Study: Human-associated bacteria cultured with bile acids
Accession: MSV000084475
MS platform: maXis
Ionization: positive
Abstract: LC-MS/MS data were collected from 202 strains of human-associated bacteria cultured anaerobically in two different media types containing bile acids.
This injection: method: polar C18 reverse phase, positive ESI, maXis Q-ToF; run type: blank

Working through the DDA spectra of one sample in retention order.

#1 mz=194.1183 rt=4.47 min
[107.048,100] [C7H7O+ (loss of C4H9NO)]
[135.045,77] [C8H7O2+ (loss of C3H9N)]
[108.052,9]
[151.138,8]
[137.053,8]
[91.054,8] [C7H7+]
[102.969,8]
[119.085,7] [C9H11+ (loss of C2H5NO2)]
[124.113,7]
[190.963,6]
ID: Composition C11H16NO2+; not identified further.
Structure candidates, most likely first: (4-carboxyphenyl)methyl-trimethylazanium, C[N+](C)(C)Cc1ccc(C(=O)O)cc1 as [M]+ 0.14; 2-phenyl-2-(trimethylazaniumyl)acetate, C[N+](C)(C)C(C(=O)[O-])c1ccccc1 as [M+H]+ 0.03; C[N+](C)(C)CC(=O)c1ccc(O)cc1 as [M]+ (in silico) 0.03; other 0.80

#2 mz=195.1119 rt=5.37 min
[135.044,100] [C8H7O2+ (loss of C2H8N2)]
[107.049,77] [C7H7O+ (loss of C3H8N2O)]
[136.047,15]
[192.980,12]
[117.062,11]
[154.069,10]
[82.065,9] [C5H8N+]
[140.086,8]
[100.936,7]
[91.055,7] [C7H7+]
ID: Composition C10H15N2O2+; not identified further.
Structure candidates for C10H14N2O2 [M+H]+, most likely first: 2-aminoethyl 4-(aminomethyl)benzoate, NCCOC(=O)c1ccc(CN)cc1 0.05; N-(2-aminoethyl)-2-(4-hydroxyphenyl)acetamide, NCCNC(=O)Cc1ccc(O)cc1 0.03; 4-[(2-aminoethylamino)methyl]benzoic acid, NCCNCc1ccc(C(=O)O)cc1 0.03; other 0.89

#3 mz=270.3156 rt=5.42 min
[270.316,100] [C18H40N+ precursor]
[186.221,31] [C12H28N+ (loss of C6H12)]
[187.225,4]
[184.206,3] [C12H26N+ (loss of C6H14)]
[102.127,3] [C6H16N+]
ID: Composition C18H40N+; not identified further. Likely class: Organonitrogen compounds.

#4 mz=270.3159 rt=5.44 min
[270.315,100] [C18H40N+ precursor]
[186.221,27] [C12H28N+ (loss of C6H12)]
[102.128,4] [C6H16N+]
[187.225,3]
[184.208,2]
[85.102,1] [C6H13+]
ID: Composition C18H40N+; not identified further. Likely class: Organonitrogen compounds.

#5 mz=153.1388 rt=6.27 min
[153.139,100] [C9H17N2+ precursor]
[111.092,23] [C6H11N2+ (loss of C3H6)]
[125.104,11]
[98.083,6]
[128.951,6]
ID: Composition C9H17N2+; not identified further.
